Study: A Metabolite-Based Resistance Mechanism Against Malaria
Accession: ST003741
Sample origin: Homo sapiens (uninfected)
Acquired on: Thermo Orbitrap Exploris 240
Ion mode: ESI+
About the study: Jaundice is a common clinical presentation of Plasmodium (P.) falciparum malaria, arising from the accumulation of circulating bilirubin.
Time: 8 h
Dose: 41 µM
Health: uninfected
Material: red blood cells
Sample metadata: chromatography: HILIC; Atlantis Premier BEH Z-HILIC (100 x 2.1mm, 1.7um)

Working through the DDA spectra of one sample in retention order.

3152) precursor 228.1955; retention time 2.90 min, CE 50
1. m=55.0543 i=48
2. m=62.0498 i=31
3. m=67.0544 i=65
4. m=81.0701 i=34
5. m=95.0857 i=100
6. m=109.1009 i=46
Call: The ion is C13H26NO2+. (p = 1.00).
Peak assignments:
- m/z 109.1009 C8H13+ loss of C5H13NO2
- m/z 95.0857 C7H11+ loss of C6H15NO2
- m/z 81.0701 C6H9+ loss of C7H17NO2
- m/z 67.0544 C5H7+ loss of C8H19NO2
- m/z 55.0543 C4H7+ loss of C9H19NO2

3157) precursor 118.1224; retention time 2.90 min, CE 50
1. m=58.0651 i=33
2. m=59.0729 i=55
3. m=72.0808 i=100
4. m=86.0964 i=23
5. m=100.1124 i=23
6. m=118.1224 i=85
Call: The ion is C6H16NO+. (p = 1.00).
Structure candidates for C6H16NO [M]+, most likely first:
- 2-methylcholine, CC(O)C[N+](C)(C)C (0.10)
- none of these (0.90)
Peak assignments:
- m/z 118.1224 precursor
- m/z 100.1124 C6H14N+ loss of H2O
- m/z 86.0964 C5H12N+ loss of CH4O
- m/z 72.0808 C4H10N+ loss of C2H6O
- m/z 58.0651 C3H8N+ loss of C3H8O

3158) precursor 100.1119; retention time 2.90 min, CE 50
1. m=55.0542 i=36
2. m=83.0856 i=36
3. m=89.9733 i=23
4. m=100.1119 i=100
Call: The ion is C6H14N+. (p = 1.00).
Peak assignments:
- m/z 100.1119 precursor
- m/z 83.0856 C6H11+ loss of NH3
- m/z 55.0542 C4H7+ loss of C2H7N

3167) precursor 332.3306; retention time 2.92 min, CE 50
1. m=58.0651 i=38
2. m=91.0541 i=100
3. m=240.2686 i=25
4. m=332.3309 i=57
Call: [M]+ of C23H42N: Benzyl-dimethyl-tetradecylammonium, CCCCCCCCCCCCCC[N+](C)(C)Cc1ccccc1, or an isomer much like it. Likely class: Benzene and substituted derivatives. (p = 0.97).
Structure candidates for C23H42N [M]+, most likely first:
- Benzyl-dimethyl-tetradecylammonium, CCCCCCCCCCCCCC[N+](C)(C)Cc1ccccc1 (0.97)
- none of these (0.03)
Peak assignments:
- m/z 332.3309 precursor
- m/z 240.2686 C16H34N+ loss of C7H8
- m/z 91.0541 C7H7+
- m/z 58.0651 C3H8N+

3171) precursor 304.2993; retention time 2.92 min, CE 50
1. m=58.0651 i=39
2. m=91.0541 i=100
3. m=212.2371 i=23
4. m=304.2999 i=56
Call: The ion is C21H38N+. (p = 1.00).
Peak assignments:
- m/z 304.2999 precursor
- m/z 212.2371 C14H30N+ loss of C7H8
- m/z 91.0541 C7H7+
- m/z 58.0651 C3H8N+

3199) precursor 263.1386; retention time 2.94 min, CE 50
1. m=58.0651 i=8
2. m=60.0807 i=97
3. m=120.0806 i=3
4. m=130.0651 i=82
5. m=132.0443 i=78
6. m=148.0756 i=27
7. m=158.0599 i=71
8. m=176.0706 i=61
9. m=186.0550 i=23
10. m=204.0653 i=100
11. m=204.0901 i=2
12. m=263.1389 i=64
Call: The ion is C14H19N2O3+. (p = 1.00).
Peak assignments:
- m/z 263.1389 precursor
- m/z 204.0653 C11H10NO3+ loss of C3H9N
- m/z 186.0550 C11H8NO2+ loss of C3H11NO
- m/z 176.0706 C10H10NO2+ loss of C4H9NO
- m/z 158.0599 C10H8NO+ loss of C4H11NO2
- m/z 148.0756 C9H10NO+ loss of C5H9NO2
- m/z 132.0443 C8H6NO+ loss of C6H13NO2
- m/z 130.0651 C9H8N+ loss of C5H11NO3
- m/z 60.0807 C3H10N+
- m/z 58.0651 C3H8N+

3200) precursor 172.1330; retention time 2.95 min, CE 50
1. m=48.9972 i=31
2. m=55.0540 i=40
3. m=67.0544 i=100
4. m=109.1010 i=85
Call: The ion is C9H18NO2+. (p = 1.00).
Peak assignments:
- m/z 109.1010 C8H13+ loss of CH5NO2
- m/z 67.0544 C5H7+ loss of C4H11NO2
- m/z 55.0540 C4H7+ loss of C5H11NO2

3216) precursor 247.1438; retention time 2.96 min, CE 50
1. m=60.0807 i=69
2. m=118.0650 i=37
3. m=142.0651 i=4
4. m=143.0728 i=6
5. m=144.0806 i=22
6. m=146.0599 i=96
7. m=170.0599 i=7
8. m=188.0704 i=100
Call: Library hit: Hypaphorine; C14H18N2O2; [M+H]+; C[N+](C)(C)C(Cc1c[nH]c2ccccc12)C(=O)[O-]. (Carboxylic acids and derivatives).
Peak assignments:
- m/z 188.0704 C11H10NO2+ loss of C3H9N
- m/z 170.0599 C11H8NO+ loss of C3H11NO
- m/z 146.0599 C9H8NO+ loss of C5H11NO
- m/z 144.0806 C10H10N+ loss of C4H9NO2
- m/z 142.0651 C10H8N+ loss of C4H11NO2
- m/z 118.0650 C8H8N+ from *c1c[nH]c2ccccc12
- m/z 60.0807 C3H10N+ protonated trimethylamine

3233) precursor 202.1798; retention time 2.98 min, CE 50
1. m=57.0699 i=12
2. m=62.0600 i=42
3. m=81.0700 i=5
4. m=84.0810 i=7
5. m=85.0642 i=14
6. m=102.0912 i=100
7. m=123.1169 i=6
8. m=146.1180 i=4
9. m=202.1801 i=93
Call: 4-Hydroxy-1-(2-hydroxyethyl)-2,2,6,6-tetramethylpiperidine, C11H23NO2, [M+H]+, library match (level 2). SMILES CC1(C)CC(O)CC(C)(C)N1CCO.
Peak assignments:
- m/z 202.1801 precursor
- m/z 146.1180 C7H16NO2+ loss of C4H8
- m/z 123.1169 C9H15+ loss of C2H9NO2
- m/z 102.0912 C5H12NO+ loss of C6H12O
- m/z 85.0642 C5H9O+ loss of C6H15NO
- m/z 84.0810 C5H10N+ tetrahydropyridinium (piperidine type)
- m/z 81.0700 C6H9+ loss of C5H15NO2
- m/z 62.0600 C2H8NO+ loss of C9H16O
- m/z 57.0699 C4H9+ loss of C7H15NO2

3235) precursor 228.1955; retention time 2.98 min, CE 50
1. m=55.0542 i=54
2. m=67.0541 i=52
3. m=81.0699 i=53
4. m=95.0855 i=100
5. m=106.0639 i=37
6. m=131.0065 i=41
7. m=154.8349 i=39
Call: The ion is C13H26NO2+. (p = 1.00).
Peak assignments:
- m/z 95.0855 C7H11+ loss of C6H15NO2
- m/z 81.0699 C6H9+ loss of C7H17NO2
- m/z 67.0541 C5H7+ loss of C8H19NO2
- m/z 55.0542 C4H7+ loss of C9H19NO2

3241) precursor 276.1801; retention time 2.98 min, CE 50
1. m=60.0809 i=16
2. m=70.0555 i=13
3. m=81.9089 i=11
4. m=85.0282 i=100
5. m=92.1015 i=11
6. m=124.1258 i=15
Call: [M+H]+ of CAR 6:0;O, C13H25NO5 (rule-based lipid annotation).
Peak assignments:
- m/z 85.0282 C4H5O2+ loss of C9H21NO3
- m/z 60.0809 C3H10N+

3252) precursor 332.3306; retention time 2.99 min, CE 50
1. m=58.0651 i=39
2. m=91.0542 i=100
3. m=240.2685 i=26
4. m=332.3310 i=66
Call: [M]+ of C23H42N: Benzyl-dimethyl-tetradecylammonium, CCCCCCCCCCCCCC[N+](C)(C)Cc1ccccc1, or an isomer much like it. Likely class: Benzene and substituted derivatives. (p = 0.97).
Structure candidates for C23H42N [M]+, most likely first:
- Benzyl-dimethyl-tetradecylammonium, CCCCCCCCCCCCCC[N+](C)(C)Cc1ccccc1 (0.97)
- none of these (0.03)
Peak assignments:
- m/z 332.3310 precursor
- m/z 240.2685 C16H34N+ loss of C7H8
- m/z 91.0542 C7H7+
- m/z 58.0651 C3H8N+

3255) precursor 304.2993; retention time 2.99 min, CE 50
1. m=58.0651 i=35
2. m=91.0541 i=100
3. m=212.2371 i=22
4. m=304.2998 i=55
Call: The ion is C21H38N+. Likely class: Benzene and substituted derivatives. (p = 1.00).
Peak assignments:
- m/z 304.2998 precursor
- m/z 212.2371 C14H30N+ loss of C7H8
- m/z 91.0541 C7H7+
- m/z 58.0651 C3H8N+

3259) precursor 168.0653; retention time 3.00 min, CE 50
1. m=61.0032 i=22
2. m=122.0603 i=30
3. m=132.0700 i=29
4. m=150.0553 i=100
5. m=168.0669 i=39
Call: C8H10NO3+; most likely C8H9NO3 as [M+H]+. No structure assigned. (p = 0.95).
Structure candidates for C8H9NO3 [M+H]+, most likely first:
- Pyridoxal, Cc1ncc(CO)c(C=O)c1O (0.43)
- 3-amino-4-(2-methylpropanoyl)cyclobut-3-ene-1,2-dione, CC(C)C(=O)c1c(N)c(=O)c1=O (0.04)
- 2-(2-hydroxyethylamino)cyclohexa-2,5-diene-1,4-dione, O=C1C=CC(=O)C(NCCO)=C1 (0.04)
- none of these (0.49)
Peak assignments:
- m/z 168.0669 precursor
- m/z 150.0553 C8H8NO2+ loss of H2O
- m/z 122.0603 C7H8NO+ loss of CH2O2

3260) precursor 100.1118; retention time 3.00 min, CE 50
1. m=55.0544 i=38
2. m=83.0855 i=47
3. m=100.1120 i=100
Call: The ion is C6H14N+. (p = 1.00).
Peak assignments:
- m/z 100.1120 precursor
- m/z 83.0855 C6H11+ loss of NH3
- m/z 55.0544 C4H7+ loss of C2H7N

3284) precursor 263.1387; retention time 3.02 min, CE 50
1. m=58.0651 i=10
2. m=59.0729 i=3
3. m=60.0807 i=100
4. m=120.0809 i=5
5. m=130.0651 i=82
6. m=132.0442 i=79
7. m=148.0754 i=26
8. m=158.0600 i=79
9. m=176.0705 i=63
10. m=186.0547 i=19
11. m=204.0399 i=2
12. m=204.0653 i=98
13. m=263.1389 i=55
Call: The ion is C14H19N2O3+. (p = 1.00).
Peak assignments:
- m/z 263.1389 precursor
- m/z 204.0653 C11H10NO3+ loss of C3H9N
- m/z 186.0547 C11H8NO2+ loss of C3H11NO
- m/z 176.0705 C10H10NO2+ loss of C4H9NO
- m/z 158.0600 C10H8NO+ loss of C4H11NO2
- m/z 148.0754 C9H10NO+ loss of C5H9NO2
- m/z 132.0442 C8H6NO+ loss of C6H13NO2
- m/z 130.0651 C9H8N+ loss of C5H11NO3
- m/z 120.0809 C8H10N+ loss of C6H9NO3
- m/z 60.0807 C3H10N+
- m/z 58.0651 C3H8N+

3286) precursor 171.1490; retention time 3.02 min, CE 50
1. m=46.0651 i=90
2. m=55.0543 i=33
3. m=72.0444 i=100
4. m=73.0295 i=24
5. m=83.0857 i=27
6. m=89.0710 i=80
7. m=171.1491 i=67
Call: C9H18N2O, seen as [M+H]+; assigned to 3-Cyclohexyl-1,1-dimethylurea, CN(C)C(=O)NC1CCCCC1. Likely class: Organic carbonic acids and derivatives. (p = 0.92).
Structure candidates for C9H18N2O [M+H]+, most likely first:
- 3-Cyclohexyl-1,1-dimethylurea, CN(C)C(=O)NC1CCCCC1 (0.92)
- none of these (0.08)
Peak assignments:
- m/z 171.1491 precursor
- m/z 89.0710 C3H9N2O+ loss of C6H10
- m/z 83.0857 C6H11+ from *C1CCCCC1
- m/z 72.0444 C3H6NO+ loss of C6H13N
- m/z 55.0543 C4H7+ loss of C5H12N2O
- m/z 46.0651 C2H8N+ loss of C7H11NO

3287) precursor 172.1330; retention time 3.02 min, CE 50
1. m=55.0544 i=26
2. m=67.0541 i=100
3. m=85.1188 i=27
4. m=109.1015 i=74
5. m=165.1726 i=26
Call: The ion is C9H18NO2+. (p = 1.00).
Peak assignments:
- m/z 109.1015 C8H13+ loss of CH5NO2
- m/z 67.0541 C5H7+ loss of C4H11NO2
- m/z 55.0544 C4H7+ loss of C5H11NO2

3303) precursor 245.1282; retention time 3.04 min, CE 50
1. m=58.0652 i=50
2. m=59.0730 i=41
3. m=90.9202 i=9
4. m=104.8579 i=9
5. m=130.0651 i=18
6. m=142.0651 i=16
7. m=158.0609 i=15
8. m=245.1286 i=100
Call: The ion is C14H17N2O2+. (p = 1.00).
Peak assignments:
- m/z 245.1286 precursor
- m/z 142.0651 C10H8N+ loss of C4H9NO2
- m/z 130.0651 C9H8N+ loss of C5H9NO2
- m/z 58.0652 C3H8N+ loss of C11H9NO2

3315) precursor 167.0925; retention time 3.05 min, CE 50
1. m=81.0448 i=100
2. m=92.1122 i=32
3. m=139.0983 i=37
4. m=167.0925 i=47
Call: C7H11N4O+; most likely C7H10N4O as [M+H]+. No structure assigned. (p = 0.91).
Structure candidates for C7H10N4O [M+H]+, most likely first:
- 4-amino-5-formamidomethyl-2-methylpyrimidine, Cc1ncc(CNC=O)c(N)n1 (0.44)
- Cc1cnc(CNC=O)nc1N (in silico) (0.06)
- none of these (0.50)
Peak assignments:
- m/z 167.0925 precursor
- m/z 139.0983 C6H11N4+ loss of CO
- m/z 81.0448 C4H5N2+ loss of C3H6N2O

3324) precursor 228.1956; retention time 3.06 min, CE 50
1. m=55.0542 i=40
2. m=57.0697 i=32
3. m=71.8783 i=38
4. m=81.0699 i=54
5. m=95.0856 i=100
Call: The ion is C13H26NO2+. (p = 1.00).
Peak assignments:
- m/z 95.0856 C7H11+ loss of C6H15NO2
- m/z 81.0699 C6H9+ loss of C7H17NO2
- m/z 57.0697 C4H9+ loss of C9H17NO2
- m/z 55.0542 C4H7+ loss of C9H19NO2

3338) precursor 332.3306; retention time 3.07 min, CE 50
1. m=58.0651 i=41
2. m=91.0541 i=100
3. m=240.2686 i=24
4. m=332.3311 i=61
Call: [M]+ of C23H42N: Benzyl-dimethyl-tetradecylammonium, CCCCCCCCCCCCCC[N+](C)(C)Cc1ccccc1, or an isomer much like it. Likely class: Benzene and substituted derivatives. (p = 0.97).
Structure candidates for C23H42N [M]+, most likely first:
- Benzyl-dimethyl-tetradecylammonium, CCCCCCCCCCCCCC[N+](C)(C)Cc1ccccc1 (0.97)
- none of these (0.03)
Peak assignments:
- m/z 332.3311 precursor
- m/z 240.2686 C16H34N+ loss of C7H8
- m/z 91.0541 C7H7+
- m/z 58.0651 C3H8N+

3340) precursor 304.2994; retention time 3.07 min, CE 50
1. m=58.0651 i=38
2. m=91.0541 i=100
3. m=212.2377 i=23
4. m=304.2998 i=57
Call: The ion is C21H38N+. Likely class: Benzene and substituted derivatives. (p = 1.00).
Peak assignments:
- m/z 304.2998 precursor
- m/z 212.2377 C14H30N+ loss of C7H8
- m/z 91.0541 C7H7+
- m/z 58.0651 C3H8N+

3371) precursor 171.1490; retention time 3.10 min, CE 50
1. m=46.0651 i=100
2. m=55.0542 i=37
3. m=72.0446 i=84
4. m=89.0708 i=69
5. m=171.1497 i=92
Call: C9H19N2O+; most likely C9H18N2O as [M+H]+. No structure assigned. Likely class: Organic carbonic acids and derivatives. (p = 0.99).
Structure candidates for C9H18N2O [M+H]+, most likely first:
- 3-Cyclohexyl-1,1-dimethylurea, CN(C)C(=O)NC1CCCCC1 (0.19)
- none of these (0.81)
Peak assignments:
- m/z 171.1497 precursor
- m/z 89.0708 C3H9N2O+ loss of C6H10
- m/z 72.0446 C3H6NO+ loss of C6H13N
- m/z 55.0542 C4H7+ loss of C5H12N2O
- m/z 46.0651 C2H8N+ loss of C7H11NO

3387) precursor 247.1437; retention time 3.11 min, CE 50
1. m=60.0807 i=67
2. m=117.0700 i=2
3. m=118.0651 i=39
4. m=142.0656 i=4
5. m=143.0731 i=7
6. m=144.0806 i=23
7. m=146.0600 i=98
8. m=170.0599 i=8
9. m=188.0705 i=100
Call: Hypaphorine, C14H18N2O2, [M+H]+, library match (level 2). SMILES C[N+](C)(C)C(Cc1c[nH]c2ccccc12)C(=O)[O-]. Class: Organic acids and derivatives / Carboxylic acids and derivatives.
Peak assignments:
- m/z 188.0705 C11H10NO2+ loss of C3H9N
- m/z 170.0599 C11H8NO+ loss of C3H11NO
- m/z 146.0600 C9H8NO+ loss of C5H11NO
- m/z 144.0806 C10H10N+ loss of C4H9NO2
- m/z 142.0656 C10H8N+ loss of C4H11NO2
- m/z 118.0651 C8H8N+ from *c1c[nH]c2ccccc12
- m/z 117.0700 C9H9+ loss of C5H10N2O2
- m/z 60.0807 C3H10N+ protonated trimethylamine

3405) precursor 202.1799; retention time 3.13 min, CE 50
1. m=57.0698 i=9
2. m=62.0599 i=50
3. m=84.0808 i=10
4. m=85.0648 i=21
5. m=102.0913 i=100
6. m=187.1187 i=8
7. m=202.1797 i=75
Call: C11H23NO2, seen as [M+H]+. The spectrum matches 4-Hydroxy-1-(2-hydroxyethyl)-2,2,6,6-tetramethylpiperidine, CC1(C)CC(O)CC(C)(C)N1CCO (MSI level 2).
Peak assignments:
- m/z 202.1797 precursor
- m/z 102.0913 C5H12NO+ loss of C6H12O
- m/z 85.0648 C5H9O+ loss of C6H15NO
- m/z 84.0808 C5H10N+ tetrahydropyridinium (piperidine type)
- m/z 62.0599 C2H8NO+ loss of C9H16O
- m/z 57.0698 C4H9+ loss of C7H15NO2

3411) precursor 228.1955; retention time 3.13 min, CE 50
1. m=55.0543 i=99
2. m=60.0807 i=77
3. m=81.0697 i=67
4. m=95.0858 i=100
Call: The ion is C13H26NO2+. (p = 1.00).
Peak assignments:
- m/z 95.0858 C7H11+ loss of C6H15NO2
- m/z 81.0697 C6H9+ loss of C7H17NO2
- m/z 55.0543 C4H7+ loss of C9H19NO2

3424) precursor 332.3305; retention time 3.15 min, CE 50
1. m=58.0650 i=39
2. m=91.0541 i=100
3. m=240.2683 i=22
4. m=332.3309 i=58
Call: [M]+ of C23H42N: Benzyl-dimethyl-tetradecylammonium, CCCCCCCCCCCCCC[N+](C)(C)Cc1ccccc1, or an isomer much like it. Likely class: Benzene and substituted derivatives. (p = 0.97).
Structure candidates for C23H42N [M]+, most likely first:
- Benzyl-dimethyl-tetradecylammonium, CCCCCCCCCCCCCC[N+](C)(C)Cc1ccccc1 (0.97)
- none of these (0.03)
Peak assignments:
- m/z 332.3309 precursor
- m/z 240.2683 C16H34N+ loss of C7H8
- m/z 91.0541 C7H7+
- m/z 58.0650 C3H8N+

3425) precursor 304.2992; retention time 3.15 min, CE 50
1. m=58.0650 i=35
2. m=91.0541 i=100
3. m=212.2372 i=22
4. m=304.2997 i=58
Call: [M]+ of C21H38N: Benzododecinium, CCCCCCCCCCCC[N+](C)(C)Cc1ccccc1, or an isomer much like it. Likely class: Benzene and substituted derivatives. (p = 0.97).
Structure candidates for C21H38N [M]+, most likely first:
- Benzododecinium, CCCCCCCCCCCC[N+](C)(C)Cc1ccccc1 (0.97)
- none of these (0.03)
Peak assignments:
- m/z 304.2997 precursor
- m/z 212.2372 C14H30N+ loss of C7H8
- m/z 91.0541 C7H7+
- m/z 58.0650 C3H8N+

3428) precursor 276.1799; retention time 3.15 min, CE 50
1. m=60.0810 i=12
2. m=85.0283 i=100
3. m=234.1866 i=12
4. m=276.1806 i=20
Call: The ion is C13H26NO5+. (p = 0.98).
Peak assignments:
- m/z 276.1806 precursor
- m/z 85.0283 C4H5O2+ loss of C9H21NO3
- m/z 60.0810 C3H10N+

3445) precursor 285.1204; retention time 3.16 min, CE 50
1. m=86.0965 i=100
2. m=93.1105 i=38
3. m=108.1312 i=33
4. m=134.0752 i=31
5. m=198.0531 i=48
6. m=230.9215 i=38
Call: The ion is C14H18N2NaO3+. Another ion of the same compound would help confirm this. (p = 0.98).
Peak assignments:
- m/z 198.0531 C10H9NNaO2+ loss of C4H9NO
- m/z 86.0965 C5H12N+ loss of C9H6NNaO3

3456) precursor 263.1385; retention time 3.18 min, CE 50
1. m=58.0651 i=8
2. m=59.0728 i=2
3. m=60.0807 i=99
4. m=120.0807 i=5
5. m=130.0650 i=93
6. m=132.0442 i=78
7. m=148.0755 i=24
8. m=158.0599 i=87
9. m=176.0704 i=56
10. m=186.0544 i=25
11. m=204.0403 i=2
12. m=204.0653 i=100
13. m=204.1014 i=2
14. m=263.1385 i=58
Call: The ion is C14H19N2O3+. (p = 1.00).
Structure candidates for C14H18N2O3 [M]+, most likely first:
- C[N+](C)(C)C(Cc1c[nH]c2ccc(O)cc12)C(=O)[O-] (0.30)
- none of these (0.70)
Peak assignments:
- m/z 263.1385 precursor
- m/z 204.0653 C11H10NO3+ loss of C3H9N
- m/z 186.0544 C11H8NO2+ loss of C3H11NO
- m/z 176.0704 C10H10NO2+ loss of C4H9NO
- m/z 158.0599 C10H8NO+ loss of C4H11NO2
- m/z 148.0755 C9H10NO+ loss of C5H9NO2
- m/z 132.0442 C8H6NO+ loss of C6H13NO2
- m/z 130.0650 C9H8N+ loss of C5H11NO3
- m/z 120.0807 C8H10N+ loss of C6H9NO3
- m/z 60.0807 C3H10N+
- m/z 58.0651 C3H8N+

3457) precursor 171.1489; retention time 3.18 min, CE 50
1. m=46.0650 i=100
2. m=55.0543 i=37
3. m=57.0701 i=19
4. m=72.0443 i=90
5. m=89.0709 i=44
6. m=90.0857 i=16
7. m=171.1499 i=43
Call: C9H18N2O, seen as [M+H]+; assigned to 3-Cyclohexyl-1,1-dimethylurea, CN(C)C(=O)NC1CCCCC1. Likely class: Organic carbonic acids and derivatives. (p = 0.91).
Structure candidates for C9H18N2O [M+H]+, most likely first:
- 3-Cyclohexyl-1,1-dimethylurea, CN(C)C(=O)NC1CCCCC1 (0.91)
- none of these (0.09)
Peak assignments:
- m/z 171.1499 precursor
- m/z 89.0709 C3H9N2O+ loss of C6H10
- m/z 72.0443 C3H6NO+ loss of C6H13N
- m/z 57.0701 C4H9+ loss of C5H10N2O
- m/z 55.0543 C4H7+ loss of C5H12N2O
- m/z 46.0650 C2H8N+ loss of C7H11NO
